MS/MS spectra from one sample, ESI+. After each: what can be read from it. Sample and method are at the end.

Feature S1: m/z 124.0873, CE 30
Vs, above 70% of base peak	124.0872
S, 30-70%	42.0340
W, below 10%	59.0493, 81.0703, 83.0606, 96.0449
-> Assigned ions: 83.0606 C4H7N2+, 42.0340 C2H4N+. Ion formula C6H10N3+; adduct and structure open. (p = 0.98). Eluted at 5.0 min.

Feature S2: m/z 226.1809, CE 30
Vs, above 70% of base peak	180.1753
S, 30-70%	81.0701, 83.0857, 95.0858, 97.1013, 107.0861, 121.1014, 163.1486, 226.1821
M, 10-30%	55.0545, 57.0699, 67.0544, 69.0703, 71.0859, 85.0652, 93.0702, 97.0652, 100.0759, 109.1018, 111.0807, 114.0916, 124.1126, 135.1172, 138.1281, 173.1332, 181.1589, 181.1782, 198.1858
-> Fragments: 180.1753 C12H22N+, 81.0701 C6H9+. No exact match. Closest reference: FA 13:1;O2 ([M+H-H2O]+ 227.1642), shifted by -0.9840 (+HN -O). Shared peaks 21, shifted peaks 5. That gives C13H24NO2+. Most simply O replaced by NH (such as acid to amide), position undetermined. Treat the relationship as a lead only. Eluted at 5.0 min.

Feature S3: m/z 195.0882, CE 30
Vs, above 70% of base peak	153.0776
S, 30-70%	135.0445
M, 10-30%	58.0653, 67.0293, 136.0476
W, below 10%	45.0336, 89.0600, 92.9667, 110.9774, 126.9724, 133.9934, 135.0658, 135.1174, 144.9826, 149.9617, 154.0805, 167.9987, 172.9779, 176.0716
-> Fragment formulas: 153.0776 C6H9N4O+, 67.0293 C3H3N2+, 58.0653 C3H8N+, 45.0336 C2H5O+. Ion formula C8H11N4O2+; adduct and structure open. (p = 0.93). Eluted at 5.0 min.

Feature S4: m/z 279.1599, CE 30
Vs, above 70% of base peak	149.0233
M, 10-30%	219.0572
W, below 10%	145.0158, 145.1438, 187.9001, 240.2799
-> Ion formula C16H23O4+; adduct and structure open. (p = 0.98). Eluted at 5.0 min.
Chance of each structure for C16H22O4 [M+H]+: Dibutyl phthalate, CCCCOC(=O)c1ccccc1C(=O)OCCCC 21% | Diisobutyl phthalate, CC(C)COC(=O)c1ccccc1C(=O)OCC(C)C 5% | Octyl hydrogen phthalate, CCCCCCCCOC(=O)c1ccccc1C(=O)O 4% | none of these 70%

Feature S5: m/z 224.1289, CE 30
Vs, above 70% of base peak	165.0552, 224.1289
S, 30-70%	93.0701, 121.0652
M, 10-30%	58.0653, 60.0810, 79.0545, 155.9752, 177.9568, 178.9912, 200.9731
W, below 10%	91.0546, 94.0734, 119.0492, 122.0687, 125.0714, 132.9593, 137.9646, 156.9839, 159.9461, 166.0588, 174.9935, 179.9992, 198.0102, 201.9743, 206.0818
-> Peaks explained: 165.0552 C9H9O3+, 121.0652 C8H9O+, 93.0701 C7H9+, 79.0545 C6H7+, 60.0810 C3H10N+, 58.0653 C3H8N+. Ion formula C12H18NO3+; adduct and structure open. (p = 1.00). Eluted at 5.0 min.

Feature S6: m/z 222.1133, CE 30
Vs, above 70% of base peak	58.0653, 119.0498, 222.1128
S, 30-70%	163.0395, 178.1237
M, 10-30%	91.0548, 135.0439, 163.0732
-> Peaks explained: 119.0498 C8H7O+, 58.0653 C3H8N+. Ion formula C12H16NO3+; adduct and structure open. (p = 1.00). Eluted at 5.0 min.
Chance of each structure for C12H16NO3 [M]+: C[N+](C)(C)CC(=O)c1ccc(C(=O)O)cc1 (in silico) 9% | C[N+](C)(C)C(C(=O)O)C(=O)c1ccccc1 (in silico) 7% | none of these 84%

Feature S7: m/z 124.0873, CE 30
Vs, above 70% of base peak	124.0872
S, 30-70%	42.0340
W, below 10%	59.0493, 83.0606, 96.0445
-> Fragment formulas: 83.0606 C4H7N2+, 42.0340 C2H4N+. Ion formula C6H10N3+; adduct and structure open. (p = 0.98). Eluted at 5.1 min.

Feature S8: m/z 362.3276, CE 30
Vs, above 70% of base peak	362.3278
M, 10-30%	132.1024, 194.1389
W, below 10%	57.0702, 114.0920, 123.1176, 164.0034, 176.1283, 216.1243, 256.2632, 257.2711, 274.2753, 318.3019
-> Fragments: 194.1389 C8H20NO4+, 132.1024 C6H14NO2+. Ion formula C20H44NO4+; adduct and structure open. Class: Organooxygen compounds. (p = 1.00). Eluted at 5.1 min.

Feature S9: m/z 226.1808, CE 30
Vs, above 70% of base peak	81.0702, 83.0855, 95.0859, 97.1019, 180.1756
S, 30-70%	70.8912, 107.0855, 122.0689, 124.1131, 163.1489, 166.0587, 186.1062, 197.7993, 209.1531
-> Fragment formulas: 180.1756 C12H22N+, 81.0702 C6H9+. Ion formula C13H24NO2+; adduct and structure open. (p = 0.99). Eluted at 5.1 min.

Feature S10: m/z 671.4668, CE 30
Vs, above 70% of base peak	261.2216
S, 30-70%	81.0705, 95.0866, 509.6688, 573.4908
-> Assigned ions: 573.4908 C37H65O4+, 261.2216 C18H29O+, 95.0866 C7H11+, 81.0705 C6H9+. Ion formula C37H68O8P+; adduct and structure open. Class: Glycerophospholipids. (p = 0.93). Eluted at 5.1 min.

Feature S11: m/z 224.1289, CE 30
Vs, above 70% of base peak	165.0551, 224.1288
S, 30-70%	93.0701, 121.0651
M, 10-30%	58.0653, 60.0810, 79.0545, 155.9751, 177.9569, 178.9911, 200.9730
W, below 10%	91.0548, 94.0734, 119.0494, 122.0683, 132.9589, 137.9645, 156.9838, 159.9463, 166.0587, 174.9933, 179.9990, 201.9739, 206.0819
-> Fragment formulas: 165.0551 C9H9O3+, 121.0651 C8H9O+, 93.0701 C7H9+, 79.0545 C6H7+, 60.0810 C3H10N+, 58.0653 C3H8N+. Ion formula C12H18NO3+; adduct and structure open. (p = 1.00). Eluted at 5.1 min.

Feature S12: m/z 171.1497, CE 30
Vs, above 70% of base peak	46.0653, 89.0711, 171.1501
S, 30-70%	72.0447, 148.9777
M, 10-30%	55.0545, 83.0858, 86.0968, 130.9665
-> Fragment formulas: 89.0711 C3H9N2O+, 83.0858 C6H11+, 72.0447 C3H6NO+, 46.0653 C2H8N+. 3-Cyclohexyl-1,1-dimethylurea, CN(C)C(=O)NC1CCCCC1; C9H18N2O, [M+H]+. No standard was run. Class: Organic carbonic acids and derivatives. (p = 0.90). Eluted at 5.1 min.
Chance of each structure for C9H18N2O [M+H]+: 3-Cyclohexyl-1,1-dimethylurea, CN(C)C(=O)NC1CCCCC1 90% | none of these 10%

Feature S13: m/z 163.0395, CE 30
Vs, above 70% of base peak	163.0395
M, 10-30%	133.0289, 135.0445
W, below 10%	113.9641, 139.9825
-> Assigned ions: 135.0445 C8H7O2+, 133.0289 C8H5O2+. Likely formula C9H6O3 ([M+H]+, ion C9H7O3+). (p = 0.94). Eluted at 5.1 min.
Chance of each structure: 4-Methylphthalic anhydride, Cc1ccc2c(c1)C(=O)OC2=O as [M+H]+ 26% | 3-hydroxy-4-methoxy-3H-2-benzofuran-1-one, COc1cccc2c1C(O)OC2=O as [M+H-H2O]+ 9% | none of these 65%

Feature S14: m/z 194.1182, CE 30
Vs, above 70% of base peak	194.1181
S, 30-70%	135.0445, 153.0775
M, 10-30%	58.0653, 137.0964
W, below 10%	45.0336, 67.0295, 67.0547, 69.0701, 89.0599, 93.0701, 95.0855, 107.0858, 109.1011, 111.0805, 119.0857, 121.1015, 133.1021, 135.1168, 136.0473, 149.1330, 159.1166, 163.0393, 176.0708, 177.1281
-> Assigned ions: 135.0445 C8H7O2+, 58.0653 C3H8N+. Ion formula C11H16NO2+; adduct and structure open. (p = 1.00). Eluted at 5.1 min.

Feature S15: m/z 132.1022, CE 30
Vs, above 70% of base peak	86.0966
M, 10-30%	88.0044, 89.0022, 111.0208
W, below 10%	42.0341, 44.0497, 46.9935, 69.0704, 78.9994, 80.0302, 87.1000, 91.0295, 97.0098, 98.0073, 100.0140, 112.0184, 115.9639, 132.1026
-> Main product ions: 86.0966 C5H12N+, 42.0341 C2H4N+. Likely formula C6H13NO2 ([M+H]+, ion C6H14NO2+). Class: Carboxylic acids and derivatives. (p = 0.97). Eluted at 5.1 min.
Chance of each structure for C6H13NO2 [M+H]+: Leucine, CC(C)CC(N)C(=O)O 13% | Isoleucine, CCC(C)C(N)C(=O)O 6% | Norleucine, CCCCC(N)C(=O)O 4% | none of these 77%

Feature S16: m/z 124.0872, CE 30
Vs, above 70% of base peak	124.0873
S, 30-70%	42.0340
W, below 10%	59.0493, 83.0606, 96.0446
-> Fragment formulas: 83.0606 C4H7N2+, 42.0340 C2H4N+. Ion formula C6H10N3+; adduct and structure open. (p = 0.98). Eluted at 5.1 min.

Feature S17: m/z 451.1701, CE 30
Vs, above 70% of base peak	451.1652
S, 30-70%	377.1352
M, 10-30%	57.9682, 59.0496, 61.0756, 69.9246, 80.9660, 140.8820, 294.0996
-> No confident match or formula. Eluted at 5.1 min.

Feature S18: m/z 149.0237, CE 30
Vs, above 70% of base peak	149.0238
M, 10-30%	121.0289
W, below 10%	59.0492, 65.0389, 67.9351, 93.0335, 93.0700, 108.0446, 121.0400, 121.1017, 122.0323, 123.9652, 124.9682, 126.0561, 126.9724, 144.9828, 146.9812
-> Assigned ions: 121.0289 C7H5O2+, 93.0335 C6H5O+, 65.0389 C5H5+. Ion formula C8H5O3+; adduct and structure open. (p = 1.00). Eluted at 5.1 min.

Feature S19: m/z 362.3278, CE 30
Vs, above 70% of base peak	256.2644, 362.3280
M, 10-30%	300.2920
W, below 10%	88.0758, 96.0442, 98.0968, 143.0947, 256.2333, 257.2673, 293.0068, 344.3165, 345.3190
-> Fragment formulas: 344.3165 C20H42NO3+, 256.2644 C16H34NO+. Likely formula C20H43NO4 ([M+H]+, ion C20H44NO4+). (p = 0.96). Eluted at 5.2 min.
Chance of each structure for C20H43NO4 [M+H]+: CCCCCCCCCCCCN(CCO)CCOCCOCCO (in silico) 15% | CCCCCCCCCCCCN(CCOCCO)CCOCCO 6% | none of these 79%

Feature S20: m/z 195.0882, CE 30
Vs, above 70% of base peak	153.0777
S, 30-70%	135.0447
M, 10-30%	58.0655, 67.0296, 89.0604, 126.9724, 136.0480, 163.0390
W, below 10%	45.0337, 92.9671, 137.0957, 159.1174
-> Main product ions: 153.0777 C6H9N4O+, 67.0296 C3H3N2+, 58.0655 C3H8N+, 45.0337 C2H5O+. Ion formula C8H11N4O2+; adduct and structure open. (p = 0.93). Eluted at 5.2 min.

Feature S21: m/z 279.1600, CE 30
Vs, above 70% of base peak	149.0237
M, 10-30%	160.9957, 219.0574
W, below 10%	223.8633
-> Ion formula C16H23O4+; adduct and structure open. Class: Benzene and substituted derivatives. (p = 1.00). Eluted at 5.2 min.
Chance of each structure for C16H22O4 [M+H]+: Dibutyl phthalate, CCCCOC(=O)c1ccccc1C(=O)OCCCC 34% | Diisobutyl phthalate, CC(C)COC(=O)c1ccccc1C(=O)OCC(C)C 4% | Octyl hydrogen phthalate, CCCCCCCCOC(=O)c1ccccc1C(=O)O 3% | none of these 59%

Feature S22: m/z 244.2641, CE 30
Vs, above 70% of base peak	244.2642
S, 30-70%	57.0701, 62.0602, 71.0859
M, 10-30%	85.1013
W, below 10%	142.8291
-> Peaks explained: 85.1013 C6H13+, 71.0859 C5H11+, 62.0602 C2H8NO+, 57.0701 C4H9+. Ion formula C15H34NO+; adduct and structure open. (p = 1.00). Eluted at 5.2 min.

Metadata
Acquired on: Thermo Orbitrap Exploris 120
Treatment: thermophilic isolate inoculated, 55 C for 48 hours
Material: sterilized milk culture
Group: thermophile
Method: positive ion mode
Strain: isolate FR1
Sample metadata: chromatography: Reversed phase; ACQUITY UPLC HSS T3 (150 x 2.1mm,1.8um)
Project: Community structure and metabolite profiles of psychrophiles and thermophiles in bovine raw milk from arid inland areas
